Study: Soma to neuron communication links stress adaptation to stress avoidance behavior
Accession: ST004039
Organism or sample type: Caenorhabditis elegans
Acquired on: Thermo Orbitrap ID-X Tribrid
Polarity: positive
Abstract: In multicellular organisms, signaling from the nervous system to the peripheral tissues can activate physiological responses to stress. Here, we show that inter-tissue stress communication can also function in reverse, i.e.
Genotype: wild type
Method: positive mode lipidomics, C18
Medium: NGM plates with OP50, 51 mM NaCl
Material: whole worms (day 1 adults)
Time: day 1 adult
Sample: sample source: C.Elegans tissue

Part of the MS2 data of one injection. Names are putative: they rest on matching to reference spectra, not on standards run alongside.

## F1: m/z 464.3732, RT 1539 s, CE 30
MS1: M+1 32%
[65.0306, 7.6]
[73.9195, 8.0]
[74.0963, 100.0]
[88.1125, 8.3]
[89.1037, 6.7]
The ion is C28H50NO4+. Estimated probability 0.92.
Peaks: m/z 74.0963 C4H12N+; m/z 88.1125 C5H14N+

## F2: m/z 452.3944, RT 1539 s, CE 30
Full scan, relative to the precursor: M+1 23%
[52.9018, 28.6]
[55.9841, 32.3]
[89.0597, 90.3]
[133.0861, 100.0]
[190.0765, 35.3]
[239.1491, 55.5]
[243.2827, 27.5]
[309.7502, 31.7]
C24H54NO6+; most likely C24H50O6 as [M+NH4]+. No structure assigned. Class: Organooxygen compounds. Estimated probability 0.92.
Peaks: m/z 239.1491 C10H23O6+
Possible structures for C24H50O6 [M+NH4]+ (probability): CCCCCCCCCCCCCCOCCOCCOCCOCCOCCO (0.30); CCCCCCCCCCCCC(C)OCCOCCOCCOCCOCCO (in silico) (0.06); CCCCCCCCCCCC(CC)OCCOCCOCCOCCOCCO (in silico) (0.03); other (0.61)

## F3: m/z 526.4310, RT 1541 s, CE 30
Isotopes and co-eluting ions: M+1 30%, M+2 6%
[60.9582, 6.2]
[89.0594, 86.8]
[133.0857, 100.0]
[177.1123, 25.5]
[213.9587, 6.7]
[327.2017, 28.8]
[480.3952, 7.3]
C27H60NO8+; most likely C27H56O8 as [M+NH4]+. No structure assigned. Estimated probability 0.98.
Peaks: m/z 327.2017 C14H31O8+ (C13H29N lost)
Possible structures for C27H56O8 [M+NH4]+ (probability): CCCCCCCCCCCCCOCCOCCOCCOCCOCCOCCOCCO (0.19); CCCCCCCCCCCC(C)OCCOCCOCCOCCOCCOCCOCCO (in silico) (0.10); other (0.71)

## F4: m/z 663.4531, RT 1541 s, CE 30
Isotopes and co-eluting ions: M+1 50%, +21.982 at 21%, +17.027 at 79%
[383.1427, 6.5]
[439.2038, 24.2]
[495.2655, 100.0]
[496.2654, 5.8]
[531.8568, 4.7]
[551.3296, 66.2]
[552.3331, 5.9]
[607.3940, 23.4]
[M+H]+, C42H63O4P, CC(C)(C)c1ccc(OP(=O)(Oc2ccc(C(C)(C)C)cc2C(C)(C)C)Oc2ccc(C(C)(C)C)cc2C(C)(C)C)c(C(C)(C)C)c1, Tris(2,4-di-tert-butylphenyl)phosphate [level 2].
Peaks: m/z 439.2038 C26H32O4P+; m/z 495.2655 C30H40O4P+ (C12H24 lost)

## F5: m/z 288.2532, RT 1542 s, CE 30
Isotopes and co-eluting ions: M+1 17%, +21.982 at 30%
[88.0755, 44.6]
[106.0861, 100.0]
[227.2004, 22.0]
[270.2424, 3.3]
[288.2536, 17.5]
[M+H]+ of Lauryl diethanolamide (C16H33NO3); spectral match. CCCCCCCCCCCC(=O)N(CCO)CCO Chain, branch and double-bond positions are not determined.
Peaks: m/z 88.0755 C4H10NO+; m/z 106.0861 C4H12NO2+ (C12H22O lost); m/z 227.2004 C14H27O2+ (C2H7NO lost); m/z 270.2424 C16H32NO2+ (H2O lost); m/z 288.2536 precursor

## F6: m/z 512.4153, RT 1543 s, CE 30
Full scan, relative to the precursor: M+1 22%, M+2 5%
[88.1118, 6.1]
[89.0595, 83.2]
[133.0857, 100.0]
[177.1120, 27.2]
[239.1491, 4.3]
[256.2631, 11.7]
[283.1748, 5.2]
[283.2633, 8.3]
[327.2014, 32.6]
C26H58NO8+; most likely C26H54O8 as [M+NH4]+. No structure assigned. Class: Organooxygen compounds. Estimated probability 0.94.
Peaks: m/z 89.0595 C4H9O2+; m/z 133.0857 C6H13O3+; m/z 177.1120 C8H17O4+; m/z 239.1491 C10H23O6+; m/z 256.2631 C16H34NO+; m/z 283.1748 C12H27O7+; m/z 327.2014 C14H31O8+ (C12H27N lost)
Possible structures for C26H54O8 [M+NH4]+ (probability): Dodecylheptaglycol, CCCCCCCCCCCCOCCOCCOCCOCCOCCOCCOCCO (0.30); CCCCCCCCCCC(C)OCCOCCOCCOCCOCCOCCOCCO (in silico) (0.05); other (0.65)

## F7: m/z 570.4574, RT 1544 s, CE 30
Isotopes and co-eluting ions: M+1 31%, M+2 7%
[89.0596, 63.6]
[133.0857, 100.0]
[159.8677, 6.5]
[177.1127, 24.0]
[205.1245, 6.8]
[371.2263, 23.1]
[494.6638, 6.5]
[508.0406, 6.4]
C29H64NO9+; most likely C29H60O9 as [M+NH4]+. No structure assigned. Estimated probability 0.94.
Peaks: m/z 89.0596 C4H9O2+; m/z 133.0857 C6H13O3+; m/z 177.1127 C8H17O4+; m/z 371.2263 C16H35O9+ (C13H29N lost)
Possible structures for C29H60O9 [M+NH4]+ (probability): CCCCCCCCCCCC(C)OCCOCCOCCOCCOCCOCCOCCOCCO (0.26); CCCCCCCCCCCCCOCCOCCOCCOCCOCCOCCOCCOCCO (0.14); CCCCCCCCCCC(CC)OCCOCCOCCOCCOCCOCCOCCOCCO (in silico) (0.04); CCCCCCC(CCCCCC)OCCOCCOCCOCCOCCOCCOCCOCCO (in silico) (0.03); other (0.53)

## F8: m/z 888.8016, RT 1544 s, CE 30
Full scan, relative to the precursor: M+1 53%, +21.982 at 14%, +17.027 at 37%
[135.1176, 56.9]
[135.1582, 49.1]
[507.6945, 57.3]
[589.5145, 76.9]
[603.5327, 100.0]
[M+NH4]+ of TG 53:3, C56H102O6 (rule-based lipid annotation).
Peaks: m/z 135.1176 C10H15+; m/z 603.5327 C39H71O4+

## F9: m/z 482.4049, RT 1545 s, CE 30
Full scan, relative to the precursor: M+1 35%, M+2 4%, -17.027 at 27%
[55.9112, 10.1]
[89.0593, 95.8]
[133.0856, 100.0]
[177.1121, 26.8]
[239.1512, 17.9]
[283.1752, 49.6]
C25H56NO7+; most likely C25H52O7 as [M+NH4]+. No structure assigned. Estimated probability 0.93.
Peaks: m/z 283.1752 C12H27O7+ (C13H29N lost)
Possible structures for C25H52O7 [M+NH4]+ (probability): CCCCCCCCCCCCCOCCOCCOCCOCCOCCOCCO (0.28); CCCCCCCCCCCC(C)OCCOCCOCCOCCOCCOCCO (in silico) (0.06); other (0.66)

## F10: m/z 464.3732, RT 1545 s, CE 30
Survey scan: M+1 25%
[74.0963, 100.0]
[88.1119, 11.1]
Best ion formula, uncertain: C28H50NO4+. Estimated probability 0.85.
Peaks: m/z 74.0963 C4H12N+; m/z 88.1119 C5H14N+

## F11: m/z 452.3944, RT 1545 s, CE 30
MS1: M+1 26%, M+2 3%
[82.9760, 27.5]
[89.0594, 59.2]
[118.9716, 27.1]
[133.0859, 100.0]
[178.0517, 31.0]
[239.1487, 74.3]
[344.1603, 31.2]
C24H54NO6+; most likely C24H50O6 as [M+NH4]+. No structure assigned. Estimated probability 0.93.
Peaks: m/z 239.1487 C10H23O6+
Possible structures for C24H50O6 [M+NH4]+ (probability): CCCCCCCCCCCCCCOCCOCCOCCOCCOCCO (0.30); CCCCCCCCCCCCC(C)OCCOCCOCCOCCOCCO (in silico) (0.06); CCCCCCCCCCCC(CC)OCCOCCOCCOCCOCCO (in silico) (0.03); other (0.61)

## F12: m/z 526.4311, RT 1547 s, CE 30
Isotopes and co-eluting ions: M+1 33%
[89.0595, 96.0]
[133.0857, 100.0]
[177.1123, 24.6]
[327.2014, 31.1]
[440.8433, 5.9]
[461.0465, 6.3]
C27H60NO8+; most likely C27H56O8 as [M+NH4]+. No structure assigned. Class: Organooxygen compounds. Estimated probability 0.98.
Peaks: m/z 327.2014 C14H31O8+ (C13H29N lost)
Possible structures for C27H56O8 [M+NH4]+ (probability): CCCCCCCCCCCCCOCCOCCOCCOCCOCCOCCOCCO (0.19); CCCCCCCCCCCC(C)OCCOCCOCCOCCOCCOCCOCCO (in silico) (0.10); other (0.71)

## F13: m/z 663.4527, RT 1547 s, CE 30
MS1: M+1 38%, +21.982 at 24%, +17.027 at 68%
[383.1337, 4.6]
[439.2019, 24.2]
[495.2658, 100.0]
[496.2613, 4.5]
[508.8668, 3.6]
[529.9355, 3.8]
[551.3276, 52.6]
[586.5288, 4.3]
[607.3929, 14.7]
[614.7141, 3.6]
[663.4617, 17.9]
[M+H]+, C42H63O4P, CC(C)(C)c1ccc(OP(=O)(Oc2ccc(C(C)(C)C)cc2C(C)(C)C)Oc2ccc(C(C)(C)C)cc2C(C)(C)C)c(C(C)(C)C)c1, Tris(2,4-di-tert-butylphenyl)phosphate [level 2].
Peaks: m/z 439.2019 C26H32O4P+; m/z 495.2658 C30H40O4P+ (C12H24 lost); m/z 551.3276 C34H48O4P+ (C8H16 lost)

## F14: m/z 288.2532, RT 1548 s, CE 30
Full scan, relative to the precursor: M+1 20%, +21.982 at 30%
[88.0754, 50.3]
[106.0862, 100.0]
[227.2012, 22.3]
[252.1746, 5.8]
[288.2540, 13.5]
Lauryl diethanolamide, CCCCCCCCCCCC(=O)N(CCO)CCO or a close isomer (C16H33NO3, [M+H]+). Estimated probability 0.99.
Peaks: m/z 88.0754 C4H10NO+; m/z 106.0862 C4H12NO2+ (C12H22O lost); m/z 288.2540 precursor
Possible structures for C16H33NO3 [M+H]+ (probability): Lauryl diethanolamide, CCCCCCCCCCCC(=O)N(CCO)CCO (0.16); other (0.84)

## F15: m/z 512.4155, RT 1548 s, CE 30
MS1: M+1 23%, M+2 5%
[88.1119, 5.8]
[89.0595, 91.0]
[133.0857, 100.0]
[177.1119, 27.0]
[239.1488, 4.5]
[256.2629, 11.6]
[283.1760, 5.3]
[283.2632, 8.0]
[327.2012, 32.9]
C26H58NO8+; most likely C26H54O8 as [M+NH4]+. No structure assigned. Class: Organooxygen compounds. Estimated probability 0.94.
Peaks: m/z 89.0595 C4H9O2+; m/z 133.0857 C6H13O3+; m/z 177.1119 C8H17O4+; m/z 239.1488 C10H23O6+; m/z 256.2629 C16H34NO+; m/z 327.2012 C14H31O8+ (C12H27N lost)
Possible structures for C26H54O8 [M+NH4]+ (probability): Dodecylheptaglycol, CCCCCCCCCCCCOCCOCCOCCOCCOCCOCCOCCO (0.30); CCCCCCCCCCC(C)OCCOCCOCCOCCOCCOCCOCCO (in silico) (0.05); other (0.65)

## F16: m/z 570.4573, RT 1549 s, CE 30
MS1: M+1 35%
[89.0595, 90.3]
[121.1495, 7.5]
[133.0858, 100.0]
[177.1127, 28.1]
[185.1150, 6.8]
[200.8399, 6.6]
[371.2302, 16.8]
C29H64NO9+; most likely C29H60O9 as [M+NH4]+. No structure assigned. Estimated probability 0.95.
Peaks: m/z 89.0595 C4H9O2+; m/z 133.0858 C6H13O3+; m/z 177.1127 C8H17O4+
Possible structures for C29H60O9 [M+NH4]+ (probability): CCCCCCCCCCCC(C)OCCOCCOCCOCCOCCOCCOCCOCCO (0.26); CCCCCCCCCCCCCOCCOCCOCCOCCOCCOCCOCCOCCO (0.14); CCCCCCCCCCC(CC)OCCOCCOCCOCCOCCOCCOCCOCCO (in silico) (0.04); CCCCCCC(CCCCCC)OCCOCCOCCOCCOCCOCCOCCOCCO (in silico) (0.03); other (0.53)

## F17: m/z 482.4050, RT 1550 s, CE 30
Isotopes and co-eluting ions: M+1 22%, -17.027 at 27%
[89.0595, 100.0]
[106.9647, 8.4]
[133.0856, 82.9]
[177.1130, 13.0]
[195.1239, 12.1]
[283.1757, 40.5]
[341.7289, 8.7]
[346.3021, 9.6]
C25H56NO7+; most likely C25H52O7 as [M+NH4]+. No structure assigned. Class: Organooxygen compounds. Estimated probability 0.92.
Possible structures for C25H52O7 [M+NH4]+ (probability): CCCCCCCCCCCCCOCCOCCOCCOCCOCCOCCO (0.28); CCCCCCCCCCCC(C)OCCOCCOCCOCCOCCOCCO (in silico) (0.06); other (0.66)

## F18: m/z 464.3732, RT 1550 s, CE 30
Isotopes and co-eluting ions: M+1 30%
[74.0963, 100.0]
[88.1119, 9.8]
Best ion formula, uncertain: C28H50NO4+. Estimated probability 0.78.
Peaks: m/z 74.0963 C4H12N+; m/z 88.1119 C5H14N+

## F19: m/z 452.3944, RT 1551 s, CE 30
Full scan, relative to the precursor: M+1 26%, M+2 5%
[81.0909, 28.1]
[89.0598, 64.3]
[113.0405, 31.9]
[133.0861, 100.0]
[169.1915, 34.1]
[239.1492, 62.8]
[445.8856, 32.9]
C24H54NO6+; most likely C24H50O6 as [M+NH4]+. No structure assigned. Estimated probability 0.92.
Peaks: m/z 239.1492 C10H23O6+
Possible structures for C24H50O6 [M+NH4]+ (probability): CCCCCCCCCCCCCCOCCOCCOCCOCCOCCO (0.30); CCCCCCCCCCCCC(C)OCCOCCOCCOCCOCCO (in silico) (0.06); CCCCCCCCCCCC(CC)OCCOCCOCCOCCOCCO (in silico) (0.03); other (0.61)

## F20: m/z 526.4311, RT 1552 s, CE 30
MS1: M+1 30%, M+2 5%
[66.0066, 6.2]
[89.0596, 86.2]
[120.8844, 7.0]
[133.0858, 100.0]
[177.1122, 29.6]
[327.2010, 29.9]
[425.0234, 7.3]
C27H60NO8+; most likely C27H56O8 as [M+NH4]+. No structure assigned. Class: Organooxygen compounds. Estimated probability 0.98.
Peaks: m/z 327.2010 C14H31O8+ (C13H29N lost)
Possible structures for C27H56O8 [M+NH4]+ (probability): CCCCCCCCCCCCCOCCOCCOCCOCCOCCOCCOCCO (0.19); CCCCCCCCCCCC(C)OCCOCCOCCOCCOCCOCCOCCO (in silico) (0.10); other (0.71)

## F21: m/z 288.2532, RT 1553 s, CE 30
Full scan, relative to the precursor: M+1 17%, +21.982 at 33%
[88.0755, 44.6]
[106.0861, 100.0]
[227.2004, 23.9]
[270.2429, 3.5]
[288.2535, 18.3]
Level 2: Lauryl diethanolamide | C16H33NO3 | [M+H]+ | CCCCCCCCCCCC(=O)N(CCO)CCO Branching and double-bond position are not determined by this spectrum.
Peaks: m/z 88.0755 C4H10NO+; m/z 106.0861 C4H12NO2+ (C12H22O lost); m/z 227.2004 C14H27O2+ (C2H7NO lost); m/z 270.2429 C16H32NO2+ (H2O lost); m/z 288.2535 precursor

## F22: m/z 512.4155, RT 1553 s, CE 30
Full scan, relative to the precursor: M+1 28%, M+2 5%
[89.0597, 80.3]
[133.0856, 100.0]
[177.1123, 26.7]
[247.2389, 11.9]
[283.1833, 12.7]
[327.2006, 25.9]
C26H58NO8+; most likely C26H54O8 as [M+NH4]+. No structure assigned. Estimated probability 0.96.
Peaks: m/z 89.0597 C4H9O2+; m/z 133.0856 C6H13O3+; m/z 177.1123 C8H17O4+; m/z 327.2006 C14H31O8+ (C12H27N lost)
Possible structures for C26H54O8 [M+NH4]+ (probability): Dodecylheptaglycol, CCCCCCCCCCCCOCCOCCOCCOCCOCCOCCOCCO (0.30); CCCCCCCCCCC(C)OCCOCCOCCOCCOCCOCCOCCO (in silico) (0.05); other (0.65)

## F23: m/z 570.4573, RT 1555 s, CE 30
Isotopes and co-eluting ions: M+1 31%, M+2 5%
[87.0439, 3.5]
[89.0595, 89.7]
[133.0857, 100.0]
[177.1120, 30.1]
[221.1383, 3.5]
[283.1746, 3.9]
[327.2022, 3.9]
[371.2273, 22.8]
C29H64NO9+; most likely C29H60O9 as [M+NH4]+. No structure assigned. Estimated probability 0.96.
Peaks: m/z 89.0595 C4H9O2+; m/z 133.0857 C6H13O3+; m/z 177.1120 C8H17O4+; m/z 371.2273 C16H35O9+ (C13H29N lost)
Possible structures for C29H60O9 [M+NH4]+ (probability): CCCCCCCCCCCC(C)OCCOCCOCCOCCOCCOCCOCCOCCO (0.26); CCCCCCCCCCCCCOCCOCCOCCOCCOCCOCCOCCOCCO (0.14); CCCCCCCCCCC(CC)OCCOCCOCCOCCOCCOCCOCCOCCO (in silico) (0.04); CCCCCCC(CCCCCC)OCCOCCOCCOCCOCCOCCOCCOCCO (in silico) (0.03); other (0.53)

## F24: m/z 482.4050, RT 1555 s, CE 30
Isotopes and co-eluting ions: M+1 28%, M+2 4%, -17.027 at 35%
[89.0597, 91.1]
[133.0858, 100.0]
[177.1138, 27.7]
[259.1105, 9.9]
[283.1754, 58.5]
The ion is C25H56NO7+. Estimated probability 1.00.
Peaks: m/z 283.1754 C12H27O7+ (C13H29N lost)

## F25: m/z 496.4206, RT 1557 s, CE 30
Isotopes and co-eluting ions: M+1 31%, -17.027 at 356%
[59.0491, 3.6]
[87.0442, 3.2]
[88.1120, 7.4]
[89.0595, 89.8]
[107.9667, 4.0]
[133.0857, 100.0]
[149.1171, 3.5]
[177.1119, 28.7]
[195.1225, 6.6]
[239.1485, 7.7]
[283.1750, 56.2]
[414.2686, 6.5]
C26H58NO7+; most likely C26H54O7 as [M+NH4]+. No structure assigned. Estimated probability 0.91.
Peaks: m/z 195.1225 C8H19O5+; m/z 239.1485 C10H23O6+; m/z 283.1750 C12H27O7+
Possible structures for C26H54O7 [M+NH4]+ (probability): 3,6,9,12,15,18-Hexaoxadotriacontan-1-ol, CCCCCCCCCCCCCCOCCOCCOCCOCCOCCOCCO (0.30); CCCCCCCCCCCCC(C)OCCOCCOCCOCCOCCOCCO (in silico) (0.07); other (0.63)

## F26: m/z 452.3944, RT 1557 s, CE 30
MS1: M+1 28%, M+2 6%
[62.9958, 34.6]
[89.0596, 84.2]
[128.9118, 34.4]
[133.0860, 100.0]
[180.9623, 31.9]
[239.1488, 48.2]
C24H54NO6+; most likely C24H50O6 as [M+NH4]+. No structure assigned. Estimated probability 0.93.
Peaks: m/z 239.1488 C10H23O6+
Possible structures for C24H50O6 [M+NH4]+ (probability): CCCCCCCCCCCCCCOCCOCCOCCOCCOCCO (0.30); CCCCCCCCCCCCC(C)OCCOCCOCCOCCOCCO (in silico) (0.06); CCCCCCCCCCCC(CC)OCCOCCOCCOCCOCCO (in silico) (0.03); other (0.61)

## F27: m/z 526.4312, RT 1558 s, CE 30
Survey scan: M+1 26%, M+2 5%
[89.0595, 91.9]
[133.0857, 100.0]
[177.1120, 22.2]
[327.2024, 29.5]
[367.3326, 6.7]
C27H60NO8+; most likely C27H56O8 as [M+NH4]+. No structure assigned. Class: Organooxygen compounds. Estimated probability 0.98.
Possible structures for C27H56O8 [M+NH4]+ (probability): CCCCCCCCCCCCCOCCOCCOCCOCCOCCOCCOCCO (0.19); CCCCCCCCCCCC(C)OCCOCCOCCOCCOCCOCCOCCO (in silico) (0.10); other (0.71)

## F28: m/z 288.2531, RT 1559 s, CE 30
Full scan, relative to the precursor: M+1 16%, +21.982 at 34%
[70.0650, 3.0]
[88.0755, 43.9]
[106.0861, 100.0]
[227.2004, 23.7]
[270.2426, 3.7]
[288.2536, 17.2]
[M+H]+ of Lauryl diethanolamide (C16H33NO3); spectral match. CCCCCCCCCCCC(=O)N(CCO)CCO Chain isomers are possible.
Peaks: m/z 70.0650 C4H8N+; m/z 88.0755 C4H10NO+; m/z 106.0861 C4H12NO2+ (C12H22O lost); m/z 227.2004 C14H27O2+ (C2H7NO lost); m/z 270.2426 C16H32NO2+ (H2O lost); m/z 288.2536 precursor

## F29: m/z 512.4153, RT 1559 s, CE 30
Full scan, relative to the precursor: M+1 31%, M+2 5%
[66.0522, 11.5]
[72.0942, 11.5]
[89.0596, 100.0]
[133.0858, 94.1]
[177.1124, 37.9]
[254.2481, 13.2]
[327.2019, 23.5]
C26H58NO8+; most likely C26H54O8 as [M+NH4]+. No structure assigned. Estimated probability 0.95.
Peaks: m/z 89.0596 C4H9O2+; m/z 133.0858 C6H13O3+; m/z 177.1124 C8H17O4+; m/z 254.2481 C16H32NO+
Possible structures for C26H54O8 [M+NH4]+ (probability): Dodecylheptaglycol, CCCCCCCCCCCCOCCOCCOCCOCCOCCOCCOCCO (0.30); CCCCCCCCCCC(C)OCCOCCOCCOCCOCCOCCOCCO (in silico) (0.05); other (0.65)

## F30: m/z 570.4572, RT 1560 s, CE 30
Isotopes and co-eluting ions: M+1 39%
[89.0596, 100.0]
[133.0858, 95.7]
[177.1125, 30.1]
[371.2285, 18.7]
C29H64NO9+; most likely C29H60O9 as [M+NH4]+. No structure assigned. Estimated probability 0.96.
Peaks: m/z 89.0596 C4H9O2+; m/z 133.0858 C6H13O3+; m/z 177.1125 C8H17O4+
Possible structures for C29H60O9 [M+NH4]+ (probability): CCCCCCCCCCCC(C)OCCOCCOCCOCCOCCOCCOCCOCCO (0.26); CCCCCCCCCCCCCOCCOCCOCCOCCOCCOCCOCCOCCO (0.14); CCCCCCCCCCC(CC)OCCOCCOCCOCCOCCOCCOCCOCCO (in silico) (0.04); CCCCCCC(CCCCCC)OCCOCCOCCOCCOCCOCCOCCOCCO (in silico) (0.03); other (0.53)

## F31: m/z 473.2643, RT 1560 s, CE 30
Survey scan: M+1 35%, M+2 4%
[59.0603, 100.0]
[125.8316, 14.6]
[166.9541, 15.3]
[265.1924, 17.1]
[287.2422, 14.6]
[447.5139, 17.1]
Not annotated.

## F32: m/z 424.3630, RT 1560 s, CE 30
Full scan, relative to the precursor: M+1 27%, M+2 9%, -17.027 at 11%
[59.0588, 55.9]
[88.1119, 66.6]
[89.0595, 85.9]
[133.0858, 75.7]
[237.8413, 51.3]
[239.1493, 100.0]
The ion is C22H50NO6+. Class: Organooxygen compounds. Estimated probability 0.98.
Peaks: m/z 239.1493 C10H23O6+ (C12H27N lost)

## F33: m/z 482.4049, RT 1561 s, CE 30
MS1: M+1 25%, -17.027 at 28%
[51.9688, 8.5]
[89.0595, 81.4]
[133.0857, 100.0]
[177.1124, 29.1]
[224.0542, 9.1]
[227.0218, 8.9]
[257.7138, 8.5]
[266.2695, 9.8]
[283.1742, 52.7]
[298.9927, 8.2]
C25H56NO7+; most likely C25H52O7 as [M+NH4]+. No structure assigned. Estimated probability 0.92.
Peaks: m/z 283.1742 C12H27O7+ (C13H29N lost)
Possible structures for C25H52O7 [M+NH4]+ (probability): CCCCCCCCCCCCCOCCOCCOCCOCCOCCOCCO (0.28); CCCCCCCCCCCC(C)OCCOCCOCCOCCOCCOCCO (in silico) (0.06); other (0.66)
